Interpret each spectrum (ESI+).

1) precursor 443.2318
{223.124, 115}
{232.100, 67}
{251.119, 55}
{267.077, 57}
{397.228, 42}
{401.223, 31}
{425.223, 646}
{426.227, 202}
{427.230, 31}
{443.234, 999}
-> Ion formula C28H31N2O3+; adduct and structure open. Estimated probability 1.00. RT 20.8 min.
Peak formulas, by exact mass: 223.124: C15H15N2+; 232.100: C16H12N2+•; 251.119: C16H15N2O+; 267.077: C15H11N2O3+; 397.228: C27H29N2O+ loss of CH2O2; 401.223: C26H29N2O2+ loss of C2H2O; 425.223: C28H29N2O2+ loss of H2O; 443.234: C28H31N2O3+ (precursor)

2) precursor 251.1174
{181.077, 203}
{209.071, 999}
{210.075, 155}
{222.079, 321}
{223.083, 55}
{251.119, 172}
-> Likely formula C16H14N2O ([M+H]+, ion C16H15N2O+). Estimated probability 0.73. RT 20.8 min.
Peak formulas, by exact mass: 181.077: C12H9N2+ loss of C4H6O; 209.071: C13H9N2O+ loss of C3H6; 222.079: C14H10N2O+•; 251.119: C16H15N2O+ (precursor)

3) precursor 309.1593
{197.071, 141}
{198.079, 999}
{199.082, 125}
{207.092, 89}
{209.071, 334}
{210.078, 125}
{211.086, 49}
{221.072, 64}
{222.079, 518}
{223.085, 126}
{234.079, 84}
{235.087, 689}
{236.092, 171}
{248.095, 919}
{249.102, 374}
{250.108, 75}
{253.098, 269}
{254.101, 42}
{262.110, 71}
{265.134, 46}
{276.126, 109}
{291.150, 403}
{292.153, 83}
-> Likely formula C19H20N2O2 ([M+H]+, ion C19H21N2O2+). Estimated probability 0.85. RT 20.9 min.
Peak formulas, by exact mass: 197.071: C12H9N2O+; 198.079: C12H10N2O+•; 207.092: C14H11N2+; 209.071: C13H9N2O+; 211.086: C13H11N2O+ loss of C6H10O; 221.072: C14H9N2O+ loss of C5H12O; 222.079: C14H10N2O+•; 235.087: C15H11N2O+ loss of C4H10O; 248.095: C16H12N2O+•; 249.102: C16H13N2O+ loss of C3H8O; 253.098: C15H13N2O2+ loss of C4H8; 265.134: C17H17N2O+ loss of C2H4O; 276.126: C18H16N2O+•; 291.150: C19H19N2O+ loss of H2O

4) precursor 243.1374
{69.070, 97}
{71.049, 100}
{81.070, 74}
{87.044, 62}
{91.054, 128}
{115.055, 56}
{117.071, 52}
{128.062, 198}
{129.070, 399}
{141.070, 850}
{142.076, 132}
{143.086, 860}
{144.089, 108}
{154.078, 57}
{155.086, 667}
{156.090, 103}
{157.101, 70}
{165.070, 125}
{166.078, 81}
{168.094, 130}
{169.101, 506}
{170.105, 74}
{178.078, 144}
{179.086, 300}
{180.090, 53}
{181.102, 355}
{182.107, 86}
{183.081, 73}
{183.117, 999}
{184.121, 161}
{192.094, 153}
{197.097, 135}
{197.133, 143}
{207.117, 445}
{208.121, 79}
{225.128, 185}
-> Ion formula C16H19O2+; adduct and structure open. Estimated probability 1.00. RT 21.0 min.
Candidates, with the chance of each: 6-[2-[(E)-3-hydroxybut-1-enyl]phenyl]hex-5-enoic acid, CC(O)C=Cc1ccccc1C=CCCCC(=O)O as [M+H-H2O]+ 21%; O=C1CCC2(O1)C1CCC2Cc2ccccc2C1 as [M+H]+ 4%; O=C(O)CCC1(O)C2CCC1Cc1ccccc1C2 as [M+H-H2O]+ 3%; other 72%
Peak formulas, by exact mass: 69.070: C5H9+; 71.049: C4H7O+; 81.070: C6H9+; 87.044: C4H7O2+; 91.054: C7H7+; 115.055: C9H7+; 117.071: C9H9+; 128.062: C10H8+•; 129.070: C10H9+; 141.070: C11H9+; 143.086: C11H11+; 155.086: C12H11+ loss of C4H8O2; 157.101: C12H13+ loss of C4H6O2; 165.070: C13H9+ loss of C3H10O2; 168.094: C13H12+•; 169.101: C13H13+ loss of C3H6O2; 178.078: C14H10+•; 179.086: C14H11+ loss of C2H8O2; 181.102: C14H13+ loss of C2H6O2; 183.081: C13H11O+ loss of C3H8O; 183.117: C14H15+ loss of C2H4O2; 192.094: C15H12+•; 197.097: C14H13O+ loss of C2H6O; 197.133: C15H17+ loss of CH2O2; 207.117: C16H15+ loss of 2 H2O; 225.128: C16H17O+ loss of H2O

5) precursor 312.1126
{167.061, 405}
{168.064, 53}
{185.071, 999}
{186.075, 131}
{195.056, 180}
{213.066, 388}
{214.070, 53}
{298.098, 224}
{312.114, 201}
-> Likely formula C20H13N3O ([M+H]+, ion C20H14N3O+). Estimated probability 0.95. RT 21.3 min.
Candidates for C20H13N3O [M+H]+, with the chance of each: (1H-Indol-3-yl)(9H-pyrido[3,4-b]indol-1-yl)methanone, O=C(c1c[nH]c2ccccc12)c1nccc2c1[nH]c1ccccc12 16%; Marinoquinoline F, O=C(c1c[nH]c2ccccc12)c1nc2ccccc2c2cc[nH]c12 10%; other 74%
Peak formulas, by exact mass: 167.061: C11H7N2+; 185.071: C11H9N2O+; 195.056: C12H7N2O+; 298.098: C19H12N3O+ loss of CH2; 312.114: C20H14N3O+ (precursor)

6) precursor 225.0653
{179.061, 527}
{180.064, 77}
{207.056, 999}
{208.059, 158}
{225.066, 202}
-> phenazine-1-carboxylic acid, O=C(O)c1cccc2nc3ccccc3nc12 or a close isomer (C13H8N2O2, [M+H]+). Likely class: Diazanaphthalenes. Estimated probability 0.94. RT 21.3 min.
Candidates for C13H8N2O2 [M+H]+, with the chance of each: phenazine-1-carboxylic acid, O=C(O)c1cccc2nc3ccccc3nc12 47%; other 53%
Peak formulas, by exact mass: 179.061: C12H7N2+ loss of CH2O2; 207.056: C13H7N2O+ loss of H2O; 225.066: C13H9N2O2+ (precursor)

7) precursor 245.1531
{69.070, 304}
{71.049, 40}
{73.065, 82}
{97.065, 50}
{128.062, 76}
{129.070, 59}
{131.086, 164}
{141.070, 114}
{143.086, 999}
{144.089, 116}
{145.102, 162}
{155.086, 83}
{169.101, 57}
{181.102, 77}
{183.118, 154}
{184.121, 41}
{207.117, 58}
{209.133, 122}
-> Ion formula C16H21O2+; adduct and structure open. Estimated probability 1.00. RT 21.5 min.
Peak formulas, by exact mass: 69.070: C5H9+; 71.049: C4H7O+; 73.065: C4H9O+; 97.065: C6H9O+; 129.070: C10H9+; 131.086: C10H11+; 141.070: C11H9+; 143.086: C11H11+; 145.102: C11H13+; 155.086: C12H11+ loss of C4H10O2; 169.101: C13H13+ loss of C3H8O2; 181.102: C14H13+ loss of C2H8O2; 183.118: C14H15+ loss of C2H6O2; 209.133: C16H17+ loss of 2 H2O

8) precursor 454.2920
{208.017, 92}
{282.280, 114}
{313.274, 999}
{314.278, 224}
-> Lipid: LPE 16:0 (C21H44NO7P, [M+H]+). The spectrum gives chain length, not branching or attachment site. RT 21.5 min.
Peak formulas, by exact mass: 282.280: C18H36NO+; 313.274: C19H37O3+

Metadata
Source: Pseudomonas aurantiaca
MS platform: maXis
Preparation in this study: Cultures grown in DMBgly, KsB, MM9 or R4 media; extracts analysed by LC-MS/MS on a maXis qTOF.
Strain: PB-St2
Title: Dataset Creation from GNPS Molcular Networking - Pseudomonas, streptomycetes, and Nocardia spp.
